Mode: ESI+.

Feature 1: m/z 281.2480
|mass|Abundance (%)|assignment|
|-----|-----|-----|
|245.2268|19|C18H29+ loss of 2 H2O|
|189.1634|19||
|149.1330|21|C11H17+|
|133.1012|15|C10H13+|
|119.0867|18||
|109.1008|16|C8H13+|
|107.0859|16|C8H11+|
|97.1015|30|C7H13+|
|97.0643|16|C6H9O+|
|95.0860|28|C7H11+|
|93.0695|15|C7H9+|
|91.0541|18|C7H7+|
|83.0846|76|C6H11+|
|81.0694|36|C6H9+|
|79.0534|29|C6H7+|
|69.0689|100|C5H9+|
|67.0543|28|C5H7+|
|55.0540|51|C4H7+|
Identity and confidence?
Ion formula C18H33O2+; adduct and structure open. Likely class: Fatty Acyls. Retention time: 16.5 min.

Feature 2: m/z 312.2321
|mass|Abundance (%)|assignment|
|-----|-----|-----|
|312.2323|100|precursor|
|198.0906|4|C13H12NO+|
|186.0905|4|C12H12NO+|
|184.0756|6|C12H10NO+|
|183.0676|4||
|173.0792|5||
|172.0761|47|C11H10NO+|
|160.0742|4||
|159.0681|49|C10H9NO+•|
|158.0601|4|C10H8NO+|
|145.0517|4||
|144.0443|4|C9H6NO+|
|130.0655|8|C9H8N+|
|120.0446|4|C7H6NO+|
What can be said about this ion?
Likely formula C21H29NO ([M+H]+, ion C21H30NO+). Retention time: 16.5 min.
Structure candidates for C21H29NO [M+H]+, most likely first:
  2-(3'-(2'-hexylcyclopropyl)propyl)-4-hydroxyquinoline, CCCCCCC1CC1CCCc1cc(=O)c2ccccc2[nH]1 0.08
  CCCCCCCCCC=CCc1cc(=O)c2ccccc2[nH]1 (in silico) 0.07
  not listed 0.85

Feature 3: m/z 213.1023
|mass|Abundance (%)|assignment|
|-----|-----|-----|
|213.1029|71|precursor|
|198.0795|44|C12H10N2O+•|
|196.0939|10||
|171.0863|8||
|170.0838|73|C11H10N2+•|
|169.0758|100|C11H9N2+ loss of C2H4O|
|155.0603|7|C10H7N2+ loss of C3H6O|
|144.0800|14|C10H10N+ loss of C3H3NO|
|128.0614|7||
|127.0879|13||
|116.0643|12||
|107.0008|8||
|89.0592|11||
What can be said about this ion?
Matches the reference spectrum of Harmine. Formula C13H12N2O, ion [M+H]+, structure COc1ccc2c(c1)[nH]c1c(C)nccc12. No standard was run, so an isomer is possible. Compound class: Alkaloids and derivatives > Harmala alkaloids. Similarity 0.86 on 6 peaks. Retention time: 16.5 min.

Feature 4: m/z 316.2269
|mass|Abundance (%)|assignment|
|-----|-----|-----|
|316.2277|100|precursor|
|298.2157|5|C20H28NO+ loss of H2O|
|207.0692|5||
|207.0471|6||
|201.1099|5||
|186.0895|22||
|172.0761|12|C11H10NO+|
|171.0693|5||
|160.0728|5||
|159.0681|35|C10H9NO+•|
|158.0592|28|C10H8NO+|
|158.0431|6||
|144.0457|9||
|130.0648|19|C9H8N+|
|117.0545|4||
|115.0570|5||
|97.0643|5|C6H9O+|
|55.0162|4||
Identity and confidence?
Ion formula C20H30NO2+; adduct and structure open. This ion alone may not settle the call. Retention time: 16.7 min.

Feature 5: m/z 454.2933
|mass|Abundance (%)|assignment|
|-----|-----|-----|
|336.1380|11||
|314.2778|29||
|313.2735|100|C19H37O3+|
|257.2493|13||
|232.8972|9||
|216.0656|10||
|210.0780|11||
|208.0975|10|C11H14NO3+|
|198.0522|13|C5H13NO5P+|
|193.1257|14||
|155.0112|27|C3H8O5P+|
|142.0856|12|C7H12NO2+|
|119.0854|13|C9H11+|
|109.1011|11|C8H13+|
|98.9838|14|H4O4P+|
|81.0704|14|C6H9+|
|62.0593|19|C2H8NO+|
|57.0704|9|C4H9+|
Annotation?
lysophosphatidylethanolamine; LPE 16:0; C21H44NO7P; [M+H]+. Branching and the place of the chain on the backbone are not determined. Retention time: 16.7 min.

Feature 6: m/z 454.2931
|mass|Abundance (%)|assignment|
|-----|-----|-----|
|379.8789|5||
|314.2767|15||
|313.2742|100|C19H37O3+|
|306.0724|6||
|299.2559|5||
|282.2823|15||
|270.8799|6||
|240.2428|11||
|155.0092|11||
|135.1152|4||
|124.0165|6|C2H7NO3P+|
|98.9843|19|H4O4P+|
|95.0868|6||
|85.1014|11|C6H13+|
|71.0847|9|C5H11+|
|62.0598|31|C2H8NO+|
|57.0698|23|C4H9+|
|55.0546|7|C4H7+|
Annotation?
Fragments are those of a lysophosphatidylethanolamine. Mass fits LPE 16:0, C21H44NO7P, as [M+H]+. The spectrum gives chain length, not branching or attachment site. Retention time: 16.7 min.

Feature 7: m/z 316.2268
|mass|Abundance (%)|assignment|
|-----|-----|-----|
|316.2276|100|precursor|
|186.1251|3||
|186.0906|18|C12H12NO+|
|183.0675|3||
|175.0611|5||
|173.0783|6||
|172.0755|12|C11H10NO+|
|162.0551|5|C9H8NO2+|
|159.0686|34|C10H9NO+•|
|158.0603|13|C10H8NO+|
|147.0680|4|C9H9NO+•|
|146.0598|3|C9H8NO+|
|144.0455|6||
|143.0741|4||
|130.0650|11|C9H8N+|
|103.0523|3||
|58.0752|3||
|55.0524|3||
Identity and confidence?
Likely formula C20H29NO2 ([M+H]+, ion C20H30NO2+). Likely class: Quinolines and derivatives. Retention time: 16.7 min.
Structure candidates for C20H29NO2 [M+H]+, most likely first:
  1-hydroxy-2-undecylquinolin-4-one, CCCCCCCCCCCc1cc(=O)c2ccccc2n1O 0.46
  not listed 0.54

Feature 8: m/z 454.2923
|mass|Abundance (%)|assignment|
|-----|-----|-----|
|314.2755|23||
|313.2737|100|C19H37O3+|
|283.2817|5||
|282.2790|15|C18H36NO+|
|239.2384|13||
|216.0658|10||
|198.0567|5||
|173.0205|6|C3H10O6P+|
|155.1811|4||
|155.0113|20|C3H8O5P+|
|142.0270|9|C2H9NO4P+|
|98.9830|6||
|95.0850|4|C7H11+|
|85.1009|8|C6H13+|
|81.0696|11|C6H9+|
|71.0853|8|C5H11+|
|62.0596|44|C2H8NO+|
|57.0694|17|C4H9+|
Identity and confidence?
Level 3: LPE 16:0 | C21H44NO7P | [M+H]+. Branching and the place of the chain on the backbone are not determined. Retention time: 16.7 min.

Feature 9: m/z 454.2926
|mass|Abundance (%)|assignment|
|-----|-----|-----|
|314.2777|19||
|313.2739|100|C19H37O3+|
|282.2804|10||
|239.2370|5|C16H31O+|
|216.0657|7||
|173.0216|5|C3H10O6P+|
|155.0101|11|C3H8O5P+|
|142.0277|7||
|124.0148|5|C2H7NO3P+|
|98.9843|5|H4O4P+|
|71.0858|5|C5H11+|
|62.0597|35|C2H8NO+|
|57.0700|6|C4H9+|
Best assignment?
lysophosphatidylethanolamine; LPE 16:0; C21H44NO7P; [M+H]+. Retention time: 16.7 min.

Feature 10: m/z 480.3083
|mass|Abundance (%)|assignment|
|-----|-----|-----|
|340.2935|27||
|339.2893|100|C21H39O3+|
|308.2959|7|C20H38NO+|
|247.2419|6|C18H31+|
|121.1022|8||
|107.0858|8|C8H11+|
|97.1007|5|C7H13+|
|97.0660|6||
|95.0857|5|C7H11+|
|93.0702|7|C7H9+|
|83.0843|10||
|82.0724|6||
|81.0697|10|C6H9+|
|69.0696|16|C5H9+|
|67.0530|7||
|57.0706|12|C4H9+|
|57.0336|7|C3H5O+|
|55.0543|10|C4H7+|
Best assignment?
Fragments are those of a lysophosphatidylethanolamine. Mass fits LPE 18:1, C23H46NO7P, as [M+H]+. Retention time: 16.7 min.

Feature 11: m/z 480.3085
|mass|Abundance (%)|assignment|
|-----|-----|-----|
|340.2931|25||
|339.2893|100|C21H39O3+|
|135.1184|5||
|109.1015|5|C8H13+|
|97.1018|5|C7H13+|
|95.0872|9||
|83.0849|20|C6H11+|
|81.0682|7||
|71.0853|4|C5H11+|
|69.0693|11|C5H9+|
|57.0686|7||
|57.0328|16|C3H5O+|
|55.0541|17|C4H7+|
Identity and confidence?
[M+H]+ of LPE 18:1, C23H46NO7P (rule-based lipid annotation). Retention time: 16.7 min.

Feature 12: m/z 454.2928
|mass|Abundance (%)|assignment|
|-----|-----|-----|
|314.2774|17||
|313.2744|100|C19H37O3+|
|282.2797|10|C18H36NO+|
|216.0630|11|C5H15NO6P+|
|173.0209|6|C3H10O6P+|
|155.0095|20|C3H8O5P+|
|142.0259|7|C2H9NO4P+|
|62.0597|32|C2H8NO+|
|57.0693|6|C4H9+|
What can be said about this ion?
Lipid: LPE 16:0 (C21H44NO7P, [M+H]+). Branching and the place of the chain on the backbone are not determined. Retention time: 16.7 min.

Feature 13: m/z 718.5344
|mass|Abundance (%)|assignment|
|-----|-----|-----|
|579.5242|7||
|578.5208|37||
|577.5178|100|C37H69O4+|
|282.2807|6||
|239.2374|5|C16H31O+|
|95.0860|9|C7H11+|
|85.1006|5|C6H13+|
|83.0852|6|C6H11+|
|81.0695|4|C6H9+|
|71.0848|5|C5H11+|
|69.0694|5|C5H9+|
|67.0531|5||
|57.0696|11|C4H9+|
|55.0539|7|C4H7+|
What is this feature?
PE 34:1, C39H76NO8P, [M+H]+; phosphatidylethanolamine by its class-specific fragments. Sum composition; the individual chains are not resolved. Retention time: 16.7 min.

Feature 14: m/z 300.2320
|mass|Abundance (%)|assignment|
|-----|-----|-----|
|300.2322|100|precursor|
|186.0516|5||
|178.0675|4||
|173.0823|5||
|172.0753|35|C11H10NO+|
|163.0406|6||
|160.0721|4||
|159.0682|39|C10H9NO+•|
|131.0757|7||
|130.0680|5||
|124.9891|5||
|120.0797|5||
|92.0628|6|C7H8+•|
|91.0537|6|C7H7+|
|90.9758|5||
|80.9464|5||
|74.0962|5|C4H12N+|
|69.0686|9||
What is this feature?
Likely formula C20H29NO ([M+H]+, ion C20H30NO+). Retention time: 16.9 min.
Structure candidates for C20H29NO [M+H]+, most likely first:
  2-Undecyl-4(1H)-quinolinone, CCCCCCCCCCCc1cc(=O)c2ccccc2[nH]1 0.30
  1-methyl-2-n-decylquinolin-4(1h)-one, CCCCCCCCCCc1cc(=O)c2ccccc2n1C 0.04
  not listed 0.66

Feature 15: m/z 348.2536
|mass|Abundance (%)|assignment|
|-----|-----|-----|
|166.0866|41|C9H12NO2+|
|121.0857|10||
|120.0810|100|C8H10N+|
|109.1028|5||
|103.0542|13|C8H7+|
|95.0862|7|C7H11+|
|86.1023|5||
|83.0846|4|C6H11+|
|57.0698|11|C4H9+|
What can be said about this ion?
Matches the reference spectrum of N-Dodecanoylphenylalanine. Formula C21H33NO3, ion [M+H]+, structure CCCCCCCCCCCC(=O)NC(Cc1ccccc1)C(=O)O. Chain isomers are possible. Retention time: 17.0 min.

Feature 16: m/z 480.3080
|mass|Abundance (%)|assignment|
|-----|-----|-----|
|340.2924|29||
|339.2908|100||
|309.2950|16||
|308.2983|24||
|299.1196|12||
|205.2066|11||
|185.0014|12||
|158.9046|11||
|155.0098|12|C3H8O5P+|
|121.1016|13|C9H13+|
|98.0599|13|C5H8NO+|
|86.0961|16||
|83.0855|19|C6H11+|
|69.0706|18|C5H9+|
|67.0529|11||
|62.0594|22|C2H8NO+|
|57.0342|28|C3H5O+|
|55.0535|15|C4H7+|
Which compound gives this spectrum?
[M+H]+ of LPE 18:1, C23H46NO7P (rule-based lipid annotation). The chain is known only by its carbons and double bonds. Retention time: 17.0 min.

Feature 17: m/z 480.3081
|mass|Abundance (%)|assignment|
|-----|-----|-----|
|340.2950|16||
|339.2902|100|C21H39O3+|
|311.2614|6||
|308.2918|9||
|216.0636|15|C5H15NO6P+|
|173.0214|8|C3H10O6P+|
|165.1263|7||
|155.0099|26|C3H8O5P+|
|142.0256|7|C2H9NO4P+|
|133.0854|9|C6H13O3+|
|121.1025|15||
|98.9851|7|H4O4P+|
|95.0849|6|C7H11+|
|83.0850|11|C6H11+|
|81.0692|11|C6H9+|
|69.0694|10|C5H9+|
|62.0592|20|C2H8NO+|
|57.0672|6||
Best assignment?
lysophosphatidylethanolamine; LPE 18:1; C23H46NO7P; [M+H]+. Retention time: 17.0 min.

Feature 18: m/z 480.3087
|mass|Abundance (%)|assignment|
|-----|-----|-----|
|340.2934|23||
|339.2894|100|C21H39O3+|
|308.2964|22||
|247.2421|6|C18H31+|
|216.0630|11|C5H15NO6P+|
|198.0542|4||
|173.0217|6|C3H10O6P+|
|155.0095|15|C3H8O5P+|
|137.1321|5|C10H17+|
|135.1169|5|C10H15+|
|98.9842|7|H4O4P+|
|83.0849|12|C6H11+|
|81.0693|7|C6H9+|
|69.0688|11||
|67.0539|8|C5H7+|
|62.0598|47|C2H8NO+|
|57.0333|6|C3H5O+|
|55.0542|22|C4H7+|
Best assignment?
Fragments are those of a lysophosphatidylethanolamine. Mass fits LPE 18:1, C23H46NO7P, as [M+H]+. Retention time: 17.0 min.

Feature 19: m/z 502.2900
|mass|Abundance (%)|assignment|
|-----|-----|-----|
|502.2913|21|precursor|
|460.2501|24||
|459.2489|100|C21H41NaO7P+ loss of C2H5N|
|445.1526|8||
|441.2380|15|C21H39NaO6P+ loss of C2H7NO|
|361.2750|6||
|339.2906|9|C21H39O3+|
|287.0638|6||
|239.0945|17||
|196.0048|7||
|195.0016|11||
|194.9588|6||
|145.9974|10|C2H6NNaO3P+|
|120.9660|7||
|95.0856|6|C7H11+|
|84.9979|7||
|57.0697|12|C4H9+|
|55.0521|7||
What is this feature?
Ion formula C23H46NNaO7P+; adduct and structure open. Likely class: Glycerophospholipids. Retention time: 17.0 min.

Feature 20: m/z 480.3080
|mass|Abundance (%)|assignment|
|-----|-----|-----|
|340.2924|22||
|339.2897|100|C21H39O3+|
|308.2961|8||
|216.0618|8||
|198.0533|7|C5H13NO5P+|
|173.0203|6|C3H10O6P+|
|155.0102|8|C3H8O5P+|
|142.0268|9|C2H9NO4P+|
|98.9844|12|H4O4P+|
|95.0860|5|C7H11+|
|85.1003|6|C6H13+|
|83.0854|11|C6H11+|
|81.0702|4|C6H9+|
|69.0699|8|C5H9+|
|62.0595|35|C2H8NO+|
|55.0532|6||
Best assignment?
Fragments are those of a lysophosphatidylethanolamine. Mass fits LPE 18:1, C23H46NO7P, as [M+H]+. Retention time: 17.0 min.

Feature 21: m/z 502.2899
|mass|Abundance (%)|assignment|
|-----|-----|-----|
|502.2883|18|precursor|
|461.2543|6||
|460.2509|19||
|459.2478|100|C21H41NaO7P+ loss of C2H5N|
|442.2409|5||
|441.2378|9|C21H39NaO6P+ loss of C2H7NO|
|339.2999|5||
|275.1190|7||
|195.0061|7||
|164.0084|4|C2H8NNaO4P+|
|120.9658|13||
|82.9811|5||
|67.0538|6|C5H7+|
|55.0534|7|C4H7+|
Annotation?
Likely formula C23H46NO7P ([M+Na]+, ion C23H46NNaO7P+). Likely class: Glycerophospholipids. Retention time: 17.0 min.

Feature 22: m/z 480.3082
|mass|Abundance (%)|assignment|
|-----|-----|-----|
|340.2926|21||
|339.2896|100|C21H39O3+|
|308.2936|16||
|265.2551|4||
|216.0640|21|C5H15NO6P+|
|198.0527|5|C5H13NO5P+|
|173.0207|12|C3H10O6P+|
|155.0106|16|C3H8O5P+|
|142.0277|5||
|109.1013|6|C8H13+|
|98.9843|6|H4O4P+|
|95.0850|5|C7H11+|
|83.0856|9|C6H11+|
|81.0699|6|C6H9+|
|69.0692|9|C5H9+|
|62.0596|37|C2H8NO+|
|55.0539|19|C4H7+|
What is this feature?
Level 3: LPE 18:1 | C23H46NO7P | [M+H]+. The chain is known only by its carbons and double bonds. Retention time: 17.0 min.

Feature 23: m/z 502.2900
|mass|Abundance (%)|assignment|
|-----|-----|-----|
|502.2910|17|precursor|
|460.2502|19||
|459.2479|100|C21H41NaO7P+ loss of C2H5N|
|441.2373|11|C21H39NaO6P+ loss of C2H7NO|
|339.2912|10||
|195.0046|8||
|164.0100|7||
|145.9997|12|C4H5NO3P+|
|136.0633|4||
|120.9667|8||
Identity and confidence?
Ion formula C23H46NNaO7P+; adduct and structure open. Retention time: 17.1 min.

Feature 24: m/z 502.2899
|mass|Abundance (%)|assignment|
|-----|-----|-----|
|502.2905|24|precursor|
|460.2525|18||
|459.2484|100|C21H41NaO7P+ loss of C2H5N|
|441.2378|17|C21H39NaO6P+ loss of C2H7NO|
|339.2905|10|C21H39O3+|
|195.0023|8|C3H9NaO6P+|
|164.0092|10|C2H8NNaO4P+|
|145.9971|17|C2H6NNaO3P+|
|120.9665|8||
Annotation?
Ion formula C23H46NNaO7P+; adduct and structure open. Likely class: Glycerophospholipids. Retention time: 17.1 min.

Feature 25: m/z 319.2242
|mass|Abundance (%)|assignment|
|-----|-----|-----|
|319.2248|100|precursor|
|237.1124|5||
|101.0589|10|C5H9O2+|
|89.0590|10||
|85.0990|10||
What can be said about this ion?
Ion formula C18H32NaO3+; adduct and structure open. This ion alone may not settle the call. Retention time: 17.1 min.

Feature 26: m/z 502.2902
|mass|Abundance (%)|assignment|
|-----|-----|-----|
|502.2903|17|precursor|
|460.2507|31||
|459.2478|100|C21H41NaO7P+ loss of C2H5N|
|441.2394|8|C21H39NaO6P+ loss of C2H7NO|
|339.2891|7|C21H39O3+|
|195.0031|6|C3H9NaO6P+|
|164.0089|12|C2H8NNaO4P+|
|145.9979|11|C2H6NNaO3P+|
|120.9663|10||
What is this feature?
Ion formula C23H46NNaO7P+; adduct and structure open. Retention time: 17.1 min.

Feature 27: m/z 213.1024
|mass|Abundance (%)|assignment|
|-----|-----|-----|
|213.1021|100|precursor|
|199.0836|4||
|198.0794|3|C12H10N2O+•|
|171.0862|5||
|170.0835|17|C11H10N2+•|
|169.0765|16|C11H9N2+ loss of C2H4O|
|154.9454|5||
|153.0453|5||
|145.0838|5||
|144.0645|4||
|142.0648|3|C10H8N+ loss of C3H5NO|
|141.0599|4||
|140.0504|6|C10H6N+ loss of C3H7NO|
|132.8873|3||
|125.9874|4||
|118.0637|3||
|117.0566|4|C8H7N+•|
|101.0588|3||
Annotation?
Likely formula C13H12N2O ([M+H]+, ion C13H13N2O+). Retention time: 17.1 min.
Structure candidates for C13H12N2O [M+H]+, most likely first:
  Harmine, COc1ccc2c(c1)[nH]c1c(C)nccc12 0.39
  6-Methoxyharman, COc1ccc2[nH]c3c(C)nccc3c2c1 0.14
  7-methoxy-1-methyl-2H-pyrido[3,4-b]indole, COc1ccc2c3cc[nH]c(C)c-3nc2c1 0.04
  not listed 0.43

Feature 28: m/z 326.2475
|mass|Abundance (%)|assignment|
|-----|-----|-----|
|326.2477|78|precursor|
|186.0915|5|C12H12NO+|
|173.0807|11||
|172.0758|100|C11H10NO+|
|159.0680|20|C10H9NO+•|
|146.0604|4|C9H8NO+|
|145.0525|9||
Which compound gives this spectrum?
Likely formula C22H31NO ([M+H]+, ion C22H32NO+). Likely class: Quinolines and derivatives. Retention time: 17.2 min.
Structure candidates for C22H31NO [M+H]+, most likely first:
  2-[(E)-tridec-4-enyl]-1H-quinolin-4-one, CCCCCCCCC=CCCCc1cc(=O)c2ccccc2[nH]1 0.30
  not listed 0.70

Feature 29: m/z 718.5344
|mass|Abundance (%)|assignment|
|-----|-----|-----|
|579.5259|7||
|578.5222|38||
|577.5181|100|C37H69O4+|
|282.2796|5|C18H36NO+|
|239.2362|5|C16H31O+|
|95.0863|8|C7H11+|
|83.0852|7|C6H11+|
|81.0698|7|C6H9+|
|71.0850|5|C5H11+|
|69.0698|9|C5H9+|
|57.0696|13|C4H9+|
|55.0540|9|C4H7+|
Identity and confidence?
[M+H]+ of PE 34:1, C39H76NO8P (rule-based lipid annotation). Retention time: 17.2 min.

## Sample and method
Organism: Pseudomonas aeruginosa
Acquired on: timsTOF Pro
Preparation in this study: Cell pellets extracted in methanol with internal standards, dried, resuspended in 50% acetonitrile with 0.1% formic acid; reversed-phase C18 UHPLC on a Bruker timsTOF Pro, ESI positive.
Medium: LB medium
Method: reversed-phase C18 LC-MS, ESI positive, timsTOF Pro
Time: grown to OD600 about 2
Material: bacterial cell pellet
Strain: isolate ESP083
Extract: methanol
Study: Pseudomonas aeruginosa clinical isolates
